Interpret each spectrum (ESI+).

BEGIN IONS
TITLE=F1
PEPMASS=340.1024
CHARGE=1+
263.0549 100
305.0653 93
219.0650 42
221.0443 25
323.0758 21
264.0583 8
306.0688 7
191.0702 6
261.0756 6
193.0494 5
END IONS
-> Ion C15H18NO8+, likely [M+NH4]+ of C15H14O8; structure open. Confidence 0.99. RT = 173 s.
Assigned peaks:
- 191.0702 = C11H11O3+ loss of C4H7NO5
- 193.0494 = C10H9O4+ loss of C5H9NO4
- 219.0650 = C12H11O4+ loss of C3H7NO4
- 221.0443 = C11H9O5+ loss of C4H9NO3
- 261.0756 = C14H13O5+ loss of CH5NO3
- 263.0549 = C13H11O6+ loss of C2H7NO2
- 305.0653 = C15H13O7+ loss of H2O + NH3
- 323.0758 = C15H15O8+ loss of NH3

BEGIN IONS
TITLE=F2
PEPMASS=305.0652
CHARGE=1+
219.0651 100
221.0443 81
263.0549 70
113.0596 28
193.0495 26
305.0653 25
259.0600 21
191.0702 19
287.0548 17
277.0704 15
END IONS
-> The ion is C15H13O7+. Confidence 1.00. RT = 173 s.
Assigned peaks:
- 191.0702 = C11H11O3+ loss of C4H2O4
- 193.0495 = C10H9O4+ loss of C5H4O3
- 219.0651 = C12H11O4+ loss of C3H2O3
- 221.0443 = C11H9O5+ loss of C4H4O2
- 259.0600 = C14H11O5+ loss of CH2O2
- 263.0549 = C13H11O6+ loss of C2H2O
- 277.0704 = C14H13O6+ loss of CO
- 287.0548 = C15H11O6+ loss of H2O
- 305.0653 = C15H13O7+ (precursor)

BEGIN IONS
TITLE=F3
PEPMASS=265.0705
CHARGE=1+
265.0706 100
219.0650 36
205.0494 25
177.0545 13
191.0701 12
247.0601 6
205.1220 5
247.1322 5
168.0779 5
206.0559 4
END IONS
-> Ion C13H13O6+, likely [M+H]+ of C13H12O6; structure open. Confidence 0.96. RT = 174 s.
Assigned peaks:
- 177.0545 = C10H9O3+ loss of C3H4O3
- 191.0701 = C11H11O3+ loss of C2H2O3
- 205.0494 = C11H9O4+ loss of C2H4O2
- 219.0650 = C12H11O4+ loss of CH2O2
- 247.0601 = C13H11O5+ loss of H2O
- 265.0706 = C13H13O6+ (precursor)

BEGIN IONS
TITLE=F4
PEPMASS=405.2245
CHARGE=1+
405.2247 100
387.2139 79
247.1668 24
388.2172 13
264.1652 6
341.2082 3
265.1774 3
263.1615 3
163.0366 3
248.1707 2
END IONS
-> Ion C21H34NaO6+, likely [M+Na]+ of C21H34O6; structure open. Confidence 0.95. RT = 176 s.
Assigned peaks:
- 247.1668 = C14H24NaO2+ loss of C7H10O4
- 387.2139 = C21H32NaO5+ loss of H2O
- 405.2247 = C21H34NaO6+ (precursor)

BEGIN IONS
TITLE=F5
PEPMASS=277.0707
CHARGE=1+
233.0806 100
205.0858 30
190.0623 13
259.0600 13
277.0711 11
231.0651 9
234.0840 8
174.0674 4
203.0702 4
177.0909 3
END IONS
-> The ion is C14H13O6+. Confidence 1.00. RT = 176 s.
Assigned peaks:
- 190.0623 = C11H10O3+•
- 205.0858 = C12H13O3+ loss of C2O3
- 231.0651 = C13H11O4+ loss of CH2O2
- 233.0806 = C13H13O4+ loss of CO2
- 259.0600 = C14H11O5+ loss of H2O
- 277.0711 = C14H13O6+ (precursor)

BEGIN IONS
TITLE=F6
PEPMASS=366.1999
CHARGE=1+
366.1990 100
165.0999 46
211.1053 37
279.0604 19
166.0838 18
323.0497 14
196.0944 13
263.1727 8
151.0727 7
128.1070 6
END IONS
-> Ion C16H29N3NaO5+, likely [M+Na]+ of C16H29N3O5; structure open. Likely class: Carboxylic acids and derivatives. Confidence 0.96. RT = 177 s.
Candidates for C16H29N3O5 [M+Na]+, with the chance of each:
- CC(=O)NCCCCC(NC(=O)C(CC(C)C)NC(C)=O)C(=O)O (in silico), p=11%
- CCC(C)C(NC(C)=O)C(=O)NC(CCCCNC(C)=O)C(=O)O (in silico), p=5%
- not listed, p=84%
Assigned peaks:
- 128.1070 = C7H14NO+
- 151.0727 = C7H12NaO2+
- 165.0999 = C7H14N2NaO+
- 166.0838 = C7H13NNaO2+
- 196.0944 = C8H15NNaO3+ loss of C8H14N2O2
- 211.1053 = C8H16N2NaO3+ loss of C8H13NO2
- 263.1727 = C13H24N2NaO2+ loss of C3H5NO3
- 366.1990 = C16H29N3NaO5+ (precursor)

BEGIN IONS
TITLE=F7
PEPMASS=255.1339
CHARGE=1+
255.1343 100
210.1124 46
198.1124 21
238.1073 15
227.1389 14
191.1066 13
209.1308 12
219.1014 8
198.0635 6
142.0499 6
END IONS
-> Ion C12H19N2O4+, likely [M+H]+ of C12H18N2O4; structure open. Confidence 0.85. RT = 178 s.
Assigned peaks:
- 142.0499 = C6H8NO3+ loss of C6H11NO
- 198.0635 = C8H10N2O4+•
- 198.1124 = C10H16NO3+ loss of C2H3NO
- 210.1124 = C11H16NO3+ loss of CH3NO
- 227.1389 = C11H19N2O3+ loss of CO
- 238.1073 = C12H16NO4+ loss of NH3
- 255.1343 = C12H19N2O4+ (precursor)

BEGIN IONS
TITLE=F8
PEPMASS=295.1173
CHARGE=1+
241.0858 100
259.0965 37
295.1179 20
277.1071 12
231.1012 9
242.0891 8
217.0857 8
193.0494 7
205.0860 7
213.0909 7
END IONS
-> Ion C15H19O6+, likely [M+H]+ of C15H18O6; structure open. Confidence 0.97. RT = 179 s.
Candidates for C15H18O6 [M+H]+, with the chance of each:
- COc1cc(O)c2c(c1)C1CC(O)C(O)CC1(C)OC2=O, p=29%
- Scytalol A, COc1cc(O)c2c(c1)C(O)C1CC(C)(O)OCC1C2=O, p=3%
- not listed, p=68%
Assigned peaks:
- 193.0494 = C10H9O4+ loss of C5H10O2
- 205.0860 = C12H13O3+ loss of C3H6O3
- 213.0909 = C14H13O2+ loss of CH6O4
- 217.0857 = C13H13O3+ loss of C2H6O3
- 231.1012 = C14H15O3+ loss of CH2O2 + H2O
- 241.0858 = C15H13O3+ loss of 3 H2O
- 259.0965 = C15H15O4+ loss of 2 H2O
- 277.1071 = C15H17O5+ loss of H2O
- 295.1179 = C15H19O6+ (precursor)

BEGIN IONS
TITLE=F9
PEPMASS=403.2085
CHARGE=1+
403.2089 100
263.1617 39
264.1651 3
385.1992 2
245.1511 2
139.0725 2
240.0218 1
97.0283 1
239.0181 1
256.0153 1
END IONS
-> Ion C21H32NaO6+, likely [M+Na]+ of C21H32O6; structure open. Confidence 0.96. RT = 181 s.
Assigned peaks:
- 139.0725 = C6H12NaO2+
- 245.1511 = C14H22NaO2+ loss of C7H10O4
- 263.1617 = C14H24NaO3+ loss of C7H8O3
- 385.1992 = C21H30NaO5+ loss of H2O
- 403.2089 = C21H32NaO6+ (precursor)

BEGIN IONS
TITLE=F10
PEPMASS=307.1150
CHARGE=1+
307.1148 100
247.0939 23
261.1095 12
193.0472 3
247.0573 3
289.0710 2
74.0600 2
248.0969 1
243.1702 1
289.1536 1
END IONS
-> Ion C14H20NaO6+, likely [M+Na]+ of C14H20O6; structure open. Confidence 0.91. RT = 183 s.
Assigned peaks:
- 193.0472 = C8H10NaO4+ loss of C6H10O2
- 247.0573 = C11H12NaO5+ loss of C3H8O
- 247.0939 = C12H16NaO4+ loss of C2H4O2
- 261.1095 = C13H18NaO4+ loss of CH2O2
- 307.1148 = C14H20NaO6+ (precursor)

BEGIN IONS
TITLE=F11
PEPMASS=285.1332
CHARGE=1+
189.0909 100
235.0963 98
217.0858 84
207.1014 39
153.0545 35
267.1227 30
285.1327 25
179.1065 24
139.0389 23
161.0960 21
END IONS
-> The ion is C14H21O6+. Confidence 1.00. RT = 184 s.
Assigned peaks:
- 139.0389 = C7H7O3+ loss of C7H14O3
- 153.0545 = C8H9O3+ loss of C6H12O3
- 161.0960 = C11H13O+ loss of C3H8O5
- 179.1065 = C11H15O2+ loss of C3H6O4
- 189.0909 = C12H13O2+ loss of C2H8O4
- 207.1014 = C12H15O3+ loss of C2H6O3
- 217.0858 = C13H13O3+ loss of CH8O3
- 235.0963 = C13H15O4+ loss of CH6O2
- 267.1227 = C14H19O5+ loss of H2O
- 285.1327 = C14H21O6+ (precursor)

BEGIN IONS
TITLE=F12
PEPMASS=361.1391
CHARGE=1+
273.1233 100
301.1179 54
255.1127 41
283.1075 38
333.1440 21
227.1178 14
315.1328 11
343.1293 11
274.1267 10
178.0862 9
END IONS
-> Ion C18H21N2O6+, likely [M+H]+ of C18H20N2O6; structure open. Confidence 0.97. RT = 184 s.
Candidates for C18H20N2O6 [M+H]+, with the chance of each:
- CC1=C(CCC(=O)O)C(=Cc2[nH]c(C=O)c(C)c2CCC(=O)O)NC1=O (in silico), p=9%
- Cc1c(-c2[nH]c(C=O)c(CCC(=O)O)c2C)[nH]c(C=O)c1CCC(=O)O (in silico), p=3%
- Cc1c(C=O)[nH]c(-c2[nH]c(C=O)c(C)c2CCC(=O)O)c1CCC(=O)O (in silico), p=3%
- not listed, p=85%
Assigned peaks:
- 178.0862 = C10H12NO2+ loss of C8H9NO4
- 227.1178 = C14H15N2O+ loss of C4H6O5
- 255.1127 = C15H15N2O2+ loss of C3H6O4
- 273.1233 = C15H17N2O3+ loss of C3H4O3
- 283.1075 = C16H15N2O3+ loss of C2H6O3
- 301.1179 = C16H17N2O4+ loss of C2H4O2
- 315.1328 = C17H19N2O4+ loss of CH2O2
- 333.1440 = C17H21N2O5+ loss of CO
- 343.1293 = C18H19N2O5+ loss of H2O

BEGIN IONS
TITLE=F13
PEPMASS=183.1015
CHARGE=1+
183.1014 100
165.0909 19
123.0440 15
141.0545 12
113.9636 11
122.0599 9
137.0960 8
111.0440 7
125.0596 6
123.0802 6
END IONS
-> The ion is C10H15O3+. Confidence 1.00. RT = 185 s.
Assigned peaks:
- 111.0440 = C6H7O2+ loss of C4H8O
- 123.0440 = C7H7O2+ loss of C3H8O
- 123.0802 = C8H11O+ loss of C2H4O2
- 125.0596 = C7H9O2+ loss of C3H6O
- 137.0960 = C9H13O+ loss of CH2O2
- 141.0545 = C7H9O3+ loss of C3H6
- 165.0909 = C10H13O2+ loss of H2O
- 183.1014 = C10H15O3+ (precursor)

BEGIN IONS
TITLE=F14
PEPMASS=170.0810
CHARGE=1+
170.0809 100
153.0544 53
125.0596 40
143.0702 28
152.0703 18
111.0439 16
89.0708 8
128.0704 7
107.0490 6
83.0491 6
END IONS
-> The ion is C8H12NO3+. Confidence 0.97. RT = 185 s.
Assigned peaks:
- 83.0491 = C5H7O+ loss of C3H5NO2
- 107.0490 = C7H7O+ loss of CH5NO2
- 111.0439 = C6H7O2+ loss of C2H5NO
- 125.0596 = C7H9O2+ loss of CH3NO
- 128.0704 = C6H10NO2+ loss of C2H2O
- 143.0702 = C7H11O3+ loss of HCN
- 152.0703 = C8H10NO2+ loss of H2O
- 153.0544 = C8H9O3+ loss of NH3
- 170.0809 = C8H12NO3+ (precursor)

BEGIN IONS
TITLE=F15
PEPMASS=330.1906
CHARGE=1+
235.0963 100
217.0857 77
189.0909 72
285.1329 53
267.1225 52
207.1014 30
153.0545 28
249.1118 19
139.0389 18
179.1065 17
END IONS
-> Ion C16H28NO6+, likely [M+NH4]+ of C16H24O6; structure open. Confidence 0.94. RT = 186 s.
Assigned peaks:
- 139.0389 = C7H7O3+ loss of C9H21NO3
- 153.0545 = C8H9O3+ loss of C8H19NO3
- 179.1065 = C11H15O2+ loss of C5H13NO4
- 217.0857 = C13H13O3+ loss of C3H15NO3
- 235.0963 = C13H15O4+ loss of C3H13NO2
- 249.1118 = C14H17O4+ loss of C2H11NO2
- 267.1225 = C14H19O5+ loss of C2H9NO
- 285.1329 = C14H21O6+ loss of C2H7N

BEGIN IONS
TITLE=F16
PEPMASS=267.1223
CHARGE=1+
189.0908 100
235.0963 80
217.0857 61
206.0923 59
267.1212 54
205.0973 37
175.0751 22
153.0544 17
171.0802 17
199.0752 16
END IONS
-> The ion is C14H19O5+. Confidence 1.00. RT = 186 s.
Assigned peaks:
- 153.0544 = C8H9O3+ loss of C6H10O2
- 171.0802 = C12H11O+ loss of C2H8O4
- 175.0751 = C11H11O2+ loss of C3H8O3
- 189.0908 = C12H13O2+ loss of C2H6O3
- 199.0752 = C13H11O2+ loss of CH8O3
- 217.0857 = C13H13O3+ loss of CH6O2
- 235.0963 = C13H15O4+ loss of CH4O
- 267.1212 = C14H19O5+ (precursor)

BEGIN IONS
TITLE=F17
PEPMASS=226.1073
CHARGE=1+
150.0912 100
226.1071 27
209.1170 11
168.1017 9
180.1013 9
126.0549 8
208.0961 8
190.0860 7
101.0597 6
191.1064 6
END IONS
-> Ion C11H16NO4+, likely [M+H]+ of C11H15NO4; structure open. Confidence 0.80. RT = 187 s.
Candidates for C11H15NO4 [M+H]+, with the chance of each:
- O=C(O)CCCCn1cccc1C(=O)CO (in silico), p=15%
- not listed, p=85%
Assigned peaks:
- 101.0597 = C5H9O2+ loss of C6H7NO2
- 126.0549 = C6H8NO2+ loss of C5H8O2
- 150.0912 = C9H12NO+ loss of C2H4O3
- 168.1017 = C9H14NO2+ loss of C2H2O2
- 180.1013 = C10H14NO2+ loss of CH2O2
- 190.0860 = C11H12NO2+ loss of 2 H2O
- 208.0961 = C11H14NO3+ loss of H2O
- 226.1071 = C11H16NO4+ (precursor)

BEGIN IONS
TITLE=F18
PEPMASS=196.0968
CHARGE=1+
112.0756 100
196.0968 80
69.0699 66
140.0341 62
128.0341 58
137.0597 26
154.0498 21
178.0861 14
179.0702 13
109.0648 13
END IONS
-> The ion is C10H14NO3+. Confidence 0.99. RT = 187 s.
Assigned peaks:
- 69.0699 = C5H9+ loss of C5H5NO3
- 109.0648 = C7H9O+ loss of C3H5NO2
- 112.0756 = C6H10NO+ loss of C4H4O2
- 128.0341 = C5H6NO3+ loss of C5H8
- 137.0597 = C8H9O2+ loss of C2H5NO
- 140.0341 = C6H6NO3+ loss of C4H8
- 154.0498 = C7H8NO3+ loss of C3H6
- 178.0861 = C10H12NO2+ loss of H2O
- 179.0702 = C10H11O3+ loss of NH3
- 196.0968 = C10H14NO3+ (precursor)

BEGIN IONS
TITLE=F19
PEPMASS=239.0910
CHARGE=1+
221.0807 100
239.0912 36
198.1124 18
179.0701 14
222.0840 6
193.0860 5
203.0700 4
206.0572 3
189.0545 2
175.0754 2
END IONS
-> Ion C12H15O5+, likely [M+H]+ of C12H14O5; structure open. Confidence 0.99. RT = 188 s.
Assigned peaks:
- 179.0701 = C10H11O3+ loss of C2H4O2
- 193.0860 = C11H13O3+ loss of CH2O2
- 221.0807 = C12H13O4+ loss of H2O
- 239.0912 = C12H15O5+ (precursor)

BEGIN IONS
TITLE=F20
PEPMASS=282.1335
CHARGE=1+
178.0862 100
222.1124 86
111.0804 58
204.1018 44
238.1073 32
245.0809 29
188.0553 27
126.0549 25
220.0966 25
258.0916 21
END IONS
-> Ion C14H20NO5+, likely [M+H]+ of C14H19NO5; structure open. Confidence 0.94. RT = 189 s.
Assigned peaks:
- 111.0804 = C7H11O+ loss of C7H9NO4
- 126.0549 = C6H8NO2+ loss of C8H12O3
- 178.0862 = C10H12NO2+ loss of C4H8O3
- 188.0553 = C7H10NO5+ loss of C7H10
- 204.1018 = C12H14NO2+ loss of C2H6O3
- 220.0966 = C12H14NO3+ loss of C2H6O2
- 222.1124 = C12H16NO3+ loss of C2H4O2
- 238.1073 = C12H16NO4+ loss of C2H4O

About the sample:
Source: Alternaria
MS platform: Q Exactive
Preparation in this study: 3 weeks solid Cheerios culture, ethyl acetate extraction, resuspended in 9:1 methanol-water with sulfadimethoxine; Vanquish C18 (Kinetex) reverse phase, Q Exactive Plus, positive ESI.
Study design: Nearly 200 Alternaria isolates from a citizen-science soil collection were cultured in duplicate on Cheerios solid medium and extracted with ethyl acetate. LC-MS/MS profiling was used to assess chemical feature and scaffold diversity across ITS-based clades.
Material: fungal culture extract
Time: 3 weeks
Method: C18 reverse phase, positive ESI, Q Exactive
Extract: ethyl acetate
Title: Chemical and Genetic Fungal Diversity
Tags: LCMS, ALTERNARIA
MassIVE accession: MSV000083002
